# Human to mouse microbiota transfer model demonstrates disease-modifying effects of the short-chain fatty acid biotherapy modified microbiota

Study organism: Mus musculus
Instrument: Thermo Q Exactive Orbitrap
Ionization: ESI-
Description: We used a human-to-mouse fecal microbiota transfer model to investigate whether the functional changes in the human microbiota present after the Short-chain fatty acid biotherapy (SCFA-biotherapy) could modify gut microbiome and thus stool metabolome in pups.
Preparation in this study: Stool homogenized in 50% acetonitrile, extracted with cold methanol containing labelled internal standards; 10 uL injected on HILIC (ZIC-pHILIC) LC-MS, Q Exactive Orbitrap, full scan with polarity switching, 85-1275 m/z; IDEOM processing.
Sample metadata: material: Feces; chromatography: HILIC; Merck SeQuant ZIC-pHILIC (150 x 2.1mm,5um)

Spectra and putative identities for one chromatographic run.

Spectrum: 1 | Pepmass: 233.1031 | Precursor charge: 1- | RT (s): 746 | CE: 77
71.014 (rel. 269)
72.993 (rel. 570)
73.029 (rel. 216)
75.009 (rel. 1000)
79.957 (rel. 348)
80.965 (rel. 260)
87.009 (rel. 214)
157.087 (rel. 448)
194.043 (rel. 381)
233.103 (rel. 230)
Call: The ion is C10H17O6-. (p = 0.99).
Peaks: 233.103 = precursor | 157.087 = C8H13O3- (C2H4O3 lost) | 87.009 = C3H3O3- | 75.009 = C2H3O3- | 73.029 = C3H5O2- | 72.993 = C2HO3- | 71.014 = C3H3O2-

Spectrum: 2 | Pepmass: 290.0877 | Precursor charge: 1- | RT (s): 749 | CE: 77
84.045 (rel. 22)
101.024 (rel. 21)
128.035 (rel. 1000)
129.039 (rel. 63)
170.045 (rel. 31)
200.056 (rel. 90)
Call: C11H16NO8-; most likely C11H17NO8 as [M-H]-. No structure assigned. Class: Carboxylic acids and derivatives. (p = 0.98).
Possible structures for C11H17NO8 [M-H]- (probability): 0.30 N-Fructosyl pyroglutamate, O=C(O)C1CCC(=O)N1CC1(O)OC(CO)C(O)C1O | 0.17 O=C(O)C1CCC(=O)N1CC1(O)OCC(O)C(O)C1O | 0.05 O=C(CN1C(=O)CCC1C(=O)O)C(O)C(O)C(O)CO | 0.48 none of these
Peaks: 200.056 = C8H10NO5- (C3H6O3 lost) | 128.035 = C5H6NO3-

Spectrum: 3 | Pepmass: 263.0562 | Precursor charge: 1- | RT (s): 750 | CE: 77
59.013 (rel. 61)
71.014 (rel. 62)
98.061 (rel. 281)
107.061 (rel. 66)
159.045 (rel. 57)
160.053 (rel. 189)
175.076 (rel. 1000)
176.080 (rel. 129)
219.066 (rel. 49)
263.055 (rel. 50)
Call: C13H11O6-; most likely C13H12O6 as [M-H]-. No structure assigned. (p = 0.95).
Peaks: 263.055 = precursor | 219.066 = C12H11O4- (CO2 lost) | 175.076 = C11H11O2- (C2O4 lost) | 160.053 = C10H8O2-• | 159.045 = C10H7O2- | 71.014 = C3H3O2- | 59.013 = C2H3O2-

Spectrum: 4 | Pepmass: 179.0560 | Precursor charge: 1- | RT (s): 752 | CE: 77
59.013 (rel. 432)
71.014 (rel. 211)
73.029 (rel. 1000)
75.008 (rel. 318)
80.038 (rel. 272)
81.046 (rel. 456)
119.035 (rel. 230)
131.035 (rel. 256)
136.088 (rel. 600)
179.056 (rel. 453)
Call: The ion is C6H11O6-. (p = 1.00).
Peaks: 179.056 = precursor | 131.035 = C5H7O4- (CH4O2 lost) | 119.035 = C4H7O4- (C2H4O2 lost) | 75.008 = C2H3O3- | 73.029 = C3H5O2- | 71.014 = C3H3O2- | 59.013 = C2H3O2-

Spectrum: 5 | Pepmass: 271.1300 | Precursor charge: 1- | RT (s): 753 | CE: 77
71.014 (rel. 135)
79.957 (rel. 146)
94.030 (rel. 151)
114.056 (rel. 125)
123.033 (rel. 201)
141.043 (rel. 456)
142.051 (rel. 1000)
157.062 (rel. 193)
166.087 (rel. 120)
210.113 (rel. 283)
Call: C12H19N2O5-; most likely C12H20N2O5 as [M-H]-. No structure assigned. (p = 0.83).
Peaks: 210.113 = C11H16NO3- (CH3NO2 lost) | 166.087 = C9H12NO2- | 157.062 = C6H9N2O3- | 142.051 = C6H8NO3- | 141.043 = C6H7NO3-• | 123.033 = C6H5NO2-• | 114.056 = C5H8NO2- | 94.030 = C5H4NO- | 71.014 = C3H3O2-

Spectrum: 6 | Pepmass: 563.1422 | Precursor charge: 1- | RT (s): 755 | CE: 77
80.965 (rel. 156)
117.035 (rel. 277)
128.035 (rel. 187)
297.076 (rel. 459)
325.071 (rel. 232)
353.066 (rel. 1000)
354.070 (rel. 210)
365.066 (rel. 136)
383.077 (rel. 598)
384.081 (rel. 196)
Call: [M-H]- of C26H28O14: O=c1cc(-c2ccc(O)cc2)oc2c(C3OC(CO)C(O)C(O)C3O)c(O)c(C3OC(CO)C(O)C3O)c(O)c12, or an isomer much like it. (p = 0.97).
Possible structures for C26H28O14 [M-H]- (probability): 0.14 Schaftoside, O=c1cc(-c2ccc(O)cc2)oc2c(C3OCC(O)C(O)C3O)c(O)c(C3OC(CO)C(O)C(O)C3O)c(O)c12 | 0.11 Isoschaftoside, O=c1cc(-c2ccc(O)cc2)oc2c(C3OC(CO)C(O)C(O)C3O)c(O)c(C3OCC(O)C(O)C3O)c(O)c12 | 0.05 Apigenin 6-C-glucoside 8-C-arabinoside, O=c1cc(-c2ccc(O)cc2)oc2c(C3OC(CO)C(O)C3O)c(O)c(C3OC(CO)C(O)C(O)C3O)c(O)c12 | 0.03 O=c1cc(-c2ccc(O)cc2)oc2c(C3OC(CO)C(O)C(O)C3O)c(O)c(C3OC(CO)C(O)C3O)c(O)c12 | 0.67 none of these
Peaks: 383.077 = C20H15O8- | 365.066 = C20H13O7- | 353.066 = C19H13O7- | 325.071 = C18H13O6- | 297.076 = C17H13O5- | 117.035 = C8H5O-

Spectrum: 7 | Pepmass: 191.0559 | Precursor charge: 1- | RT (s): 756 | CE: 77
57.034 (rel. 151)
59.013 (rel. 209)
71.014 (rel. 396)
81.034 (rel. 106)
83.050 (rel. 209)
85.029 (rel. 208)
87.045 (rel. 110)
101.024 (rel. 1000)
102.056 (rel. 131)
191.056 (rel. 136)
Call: C7H11O6-; most likely C7H12O6 as [M-H]-. No structure assigned. (p = 0.98).
Possible structures for C7H12O6 [M-H]- (probability): 0.05 O=C(O)CC1OC(CO)C(O)C1O | 0.05 2-(3,4,5-trihydroxyoxan-2-yl)acetic acid, O=C(O)CC1OCC(O)C(O)C1O | 0.90 none of these
Peaks: 191.056 = precursor | 101.024 = C4H5O3- (C3H6O3 lost) | 87.045 = C4H7O2- | 85.029 = C4H5O2- | 83.050 = C5H7O- | 81.034 = C5H5O- | 71.014 = C3H3O2- | 59.013 = C2H3O2- | 57.034 = C3H5O-

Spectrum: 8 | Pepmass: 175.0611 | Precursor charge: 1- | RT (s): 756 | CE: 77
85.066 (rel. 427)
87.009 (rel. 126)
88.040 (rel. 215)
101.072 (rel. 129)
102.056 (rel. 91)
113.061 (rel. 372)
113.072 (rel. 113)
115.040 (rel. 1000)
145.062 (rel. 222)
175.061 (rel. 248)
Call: Level 3: C7H12O5 | [M-H]- | 2-Isopropylmalic acid or isomer | CC(C)C(O)(CC(=O)O)C(=O)O. Belongs to Fatty Acyls.
Peaks: 175.061 = precursor | 115.040 = C5H7O3- (C2H4O2 lost) | 113.061 = C6H9O2- (CH2O3 lost) | 85.066 = C5H9O- (C2H2O4 lost)

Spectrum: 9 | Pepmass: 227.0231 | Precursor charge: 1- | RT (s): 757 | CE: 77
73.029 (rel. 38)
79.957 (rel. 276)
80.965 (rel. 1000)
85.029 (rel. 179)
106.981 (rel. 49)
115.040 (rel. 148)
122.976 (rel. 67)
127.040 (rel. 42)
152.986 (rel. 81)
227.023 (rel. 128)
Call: C6H11O7S-; most likely C6H12O7S as [M-H]-. No structure assigned. (p = 0.98).
Peaks: 227.023 = precursor | 152.986 = C3H5O5S- (C3H6O2 lost) | 127.040 = C6H7O3- (H4O4S lost) | 122.976 = C2H3O4S- | 115.040 = C5H7O3- | 106.981 = C2H3O3S- | 85.029 = C4H5O2- | 80.965 = HO3S-

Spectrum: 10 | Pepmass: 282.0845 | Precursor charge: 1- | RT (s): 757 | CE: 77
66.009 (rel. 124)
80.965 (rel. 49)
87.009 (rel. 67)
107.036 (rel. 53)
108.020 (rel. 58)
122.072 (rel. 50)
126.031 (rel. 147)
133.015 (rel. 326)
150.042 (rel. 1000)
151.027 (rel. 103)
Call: The ion is C10H12N5O5-. Class: Purine nucleosides. (p = 1.00).
Peaks: 151.027 = C5H3N4O2- | 150.042 = C5H4N5O- | 126.031 = C4H4N3O2- | 122.072 = C6H8N3- | 108.020 = C4H2N3O- | 107.036 = C4H3N4- | 87.009 = C3H3O3-

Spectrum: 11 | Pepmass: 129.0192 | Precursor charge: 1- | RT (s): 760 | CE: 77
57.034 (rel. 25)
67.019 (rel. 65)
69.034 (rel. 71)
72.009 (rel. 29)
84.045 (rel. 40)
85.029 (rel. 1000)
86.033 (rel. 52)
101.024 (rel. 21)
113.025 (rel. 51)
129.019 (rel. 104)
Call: C5H5O4-; most likely C5H6O4 as [M-H]-. No structure assigned. (p = 0.96).
Possible structures for C5H6O4 [M-H]- (probability): 0.38 Itaconic acid, C=C(CC(=O)O)C(=O)O | 0.07 O=C1CCC(C(=O)O)O1 | 0.07 3-hydroxy-4-oxopent-2-enoic acid, CC(=O)C(O)=CC(=O)O | 0.48 none of these
Peaks: 129.019 = precursor | 85.029 = C4H5O2- (CO2 lost) | 67.019 = C4H3O- (CH2O3 lost)

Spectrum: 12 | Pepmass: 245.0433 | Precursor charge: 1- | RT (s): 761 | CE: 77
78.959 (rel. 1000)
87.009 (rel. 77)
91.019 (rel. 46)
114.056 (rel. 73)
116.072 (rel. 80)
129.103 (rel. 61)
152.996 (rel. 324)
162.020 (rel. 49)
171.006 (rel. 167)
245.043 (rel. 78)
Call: The ion is C6H14O8P-. (p = 1.00).
Peaks: 245.043 = precursor | 171.006 = C3H8O6P- (C3H6O2 lost) | 152.996 = C3H6O5P- (C3H8O3 lost) | 87.009 = C3H3O3- | 78.959 = O3P-

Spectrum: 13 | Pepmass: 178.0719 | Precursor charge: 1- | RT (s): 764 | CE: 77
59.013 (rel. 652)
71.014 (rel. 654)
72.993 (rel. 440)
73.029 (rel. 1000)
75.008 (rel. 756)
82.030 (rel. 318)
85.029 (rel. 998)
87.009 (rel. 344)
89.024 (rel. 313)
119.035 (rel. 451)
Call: C6H12NO5-; most likely C6H13NO5 as [M-H]-. No structure assigned. (p = 0.92).
Possible structures for C6H13NO5 [M-H]- (probability): 0.17 2,4,5,6-tetrahydroxyhexanamide, NC(=O)C(O)CC(O)C(O)CO | 0.05 2-amino-5-[(1R)-1,2-dihydroxyethyl]oxolane-3,4-diol, NC1OC(C(O)CO)C(O)C1O | 0.04 2-[amino(hydroxy)methyl]-5-(hydroxymethyl)oxolane-3,4-diol, NC(O)C1OC(CO)C(O)C1O | 0.04 2-amino-6-(hydroxymethyl)oxane-3,4,5-triol, NC1OC(CO)C(O)C(O)C1O | 0.04 2-amino-2-(hydroxymethyl)oxane-3,4,5-triol, NC1(CO)OCC(O)C(O)C1O | 0.66 none of these
Peaks: 119.035 = C4H7O4- (C2H5NO lost) | 89.024 = C3H5O3- (C3H7NO2 lost) | 87.009 = C3H3O3- (C3H9NO2 lost) | 85.029 = C4H5O2- (C2H7NO3 lost) | 82.030 = C4H4NO- (C2H8O4 lost) | 75.008 = C2H3O3- | 73.029 = C3H5O2- | 72.993 = C2HO3- | 71.014 = C3H3O2- | 59.013 = C2H3O2-

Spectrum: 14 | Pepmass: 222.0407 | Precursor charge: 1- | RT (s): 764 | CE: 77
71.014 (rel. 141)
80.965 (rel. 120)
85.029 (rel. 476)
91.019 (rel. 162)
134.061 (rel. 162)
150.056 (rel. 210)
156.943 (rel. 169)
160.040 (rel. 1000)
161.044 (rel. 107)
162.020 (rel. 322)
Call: Tentative composition C10H8NO5-. (p = 0.79).
Peaks: 160.040 = C9H6NO2- (CH2O3 lost) | 150.056 = C8H8NO2- (C2O3 lost) | 134.061 = C8H8NO- (C2O4 lost) | 85.029 = C4H5O2- | 71.014 = C3H3O2-

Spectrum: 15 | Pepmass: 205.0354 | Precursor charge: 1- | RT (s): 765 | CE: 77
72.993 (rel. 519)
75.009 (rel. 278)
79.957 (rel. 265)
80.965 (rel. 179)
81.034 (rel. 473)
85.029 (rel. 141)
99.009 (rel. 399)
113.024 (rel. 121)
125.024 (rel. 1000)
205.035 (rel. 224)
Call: C7H9O7-; most likely C7H10O7 as [M-H]-. No structure assigned. (p = 0.97).
Possible structures for C7H10O7 [M-H]- (probability): 0.14 O=C(O)C(O)CC1OC(=O)C(O)C1O | 0.04 2,6-dihydroxy-4-oxoheptanedioic acid, O=C(CC(O)C(=O)O)CC(O)C(=O)O | 0.82 none of these
Peaks: 205.035 = precursor | 125.024 = C6H5O3- (CH4O4 lost) | 113.024 = C5H5O3- (C2H4O4 lost) | 99.009 = C4H3O3- | 85.029 = C4H5O2- | 81.034 = C5H5O- | 75.009 = C2H3O3- | 72.993 = C2HO3-

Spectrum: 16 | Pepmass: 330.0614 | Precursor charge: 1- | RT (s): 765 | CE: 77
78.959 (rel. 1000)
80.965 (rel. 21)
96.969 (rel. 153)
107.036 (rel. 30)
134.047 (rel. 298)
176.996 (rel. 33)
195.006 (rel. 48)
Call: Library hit: Deoxyadenosine monophosphate; C10H14N5O6P; [M-H]-; Nc1ncnc2c1ncn2C1CC(O)C(COP(=O)(O)O)O1. Belongs to Purine nucleotides.
Peaks: 195.006 = C5H8O6P- (piece *C1CC(O)C(COP(=O)(O)O)O1) | 176.996 = C5H6O5P- | 134.047 = C5H4N5- deprotonated adenine | 107.036 = C4H3N4- | 96.969 = H2O4P- dihydrogen phosphate | 78.959 = O3P- metaphosphate

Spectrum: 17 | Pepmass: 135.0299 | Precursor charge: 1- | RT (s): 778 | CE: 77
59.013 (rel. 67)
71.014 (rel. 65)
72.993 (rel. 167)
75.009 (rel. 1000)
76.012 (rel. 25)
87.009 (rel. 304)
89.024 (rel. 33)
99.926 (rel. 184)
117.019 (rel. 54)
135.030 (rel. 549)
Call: Putatively Threonic acid (C4H8O5, [M-H]-): O=C(O)C(O)C(O)CO No standard was run, so an isomer is possible. (Organic oxygen compounds / Organooxygen compounds).
Peaks: 135.030 = precursor | 117.019 = C4H5O4- (H2O lost) | 89.024 = C3H5O3- (CH2O2 lost) | 87.009 = C3H3O3- (CH4O2 lost) | 75.009 = C2H3O3- (C2H4O2 lost) | 72.993 = C2HO3- (C2H6O2 lost) | 71.014 = C3H3O2- (CH2O2 + H2O lost) | 59.013 = C2H3O2- acetate or sugar cross-ring ion

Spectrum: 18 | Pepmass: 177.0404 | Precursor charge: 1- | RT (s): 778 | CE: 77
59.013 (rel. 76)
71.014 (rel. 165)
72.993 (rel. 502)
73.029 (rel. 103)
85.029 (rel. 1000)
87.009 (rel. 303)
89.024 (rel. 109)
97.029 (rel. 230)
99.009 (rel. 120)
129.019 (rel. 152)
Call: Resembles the [M-H]- spectrum of 5-Keto-D-gluconate (O=C(O)C(O)C(O)C(O)C(=O)CO, m/z 193.0354); the precursor differs by -O. 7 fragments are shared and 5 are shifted. That gives C6H10O6 ([M-H]-). The link is tentative.
Peaks: 99.009 = C4H3O3- (C2H6O3 lost) | 97.029 = C5H5O2- (CH4O4 lost) | 89.024 = C3H5O3- (C3H4O3 lost) | 87.009 = C3H3O3- (C3H6O3 lost) | 85.029 = C4H5O2- (C2H4O4 lost) | 73.029 = C3H5O2- | 72.993 = C2HO3- | 71.014 = C3H3O2- | 59.013 = C2H3O2-

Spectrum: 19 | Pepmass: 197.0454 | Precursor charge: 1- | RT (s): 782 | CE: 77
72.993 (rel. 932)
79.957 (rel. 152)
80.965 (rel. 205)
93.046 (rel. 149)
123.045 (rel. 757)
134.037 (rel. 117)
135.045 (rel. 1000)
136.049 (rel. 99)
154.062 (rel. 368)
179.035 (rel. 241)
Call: C9H10O5, [M-H]-: Salvianic acid A or an isomer (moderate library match). O=C(O)C(O)Cc1ccc(O)c(O)c1. (Phenylpropanoids and polyketides > Phenylpropanoic acids).
Peaks: 179.035 = C9H7O4- (H2O lost) | 135.045 = C8H7O2- (CH2O3 lost) | 134.037 = C8H6O2-• | 123.045 = C7H7O2- (C2H2O3 lost) | 72.993 = C2HO3-

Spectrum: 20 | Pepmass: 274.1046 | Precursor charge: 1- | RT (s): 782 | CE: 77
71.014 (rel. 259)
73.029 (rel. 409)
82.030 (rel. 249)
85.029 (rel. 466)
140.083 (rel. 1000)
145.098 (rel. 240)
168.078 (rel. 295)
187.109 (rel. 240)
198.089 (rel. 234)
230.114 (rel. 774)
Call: C10H16N3O6-; most likely C10H17N3O6 as [M-H]-. No structure assigned. (p = 0.77).
Possible structures for C10H17N3O6 [M-H]- (probability): 0.10 Norophthalmic acid, CC(NC(=O)CCC(N)C(=O)O)C(=O)NCC(=O)O | 0.90 none of these
Peaks: 230.114 = C9H16N3O4- (CO2 lost) | 198.089 = C8H12N3O3- (C2H4O3 lost) | 187.109 = C8H15N2O3- (C2HNO3 lost) | 168.078 = C7H10N3O2- | 145.098 = C6H13N2O2- | 140.083 = C6H10N3O- | 85.029 = C4H5O2- | 82.030 = C4H4NO- | 73.029 = C3H5O2- | 71.014 = C3H3O2-
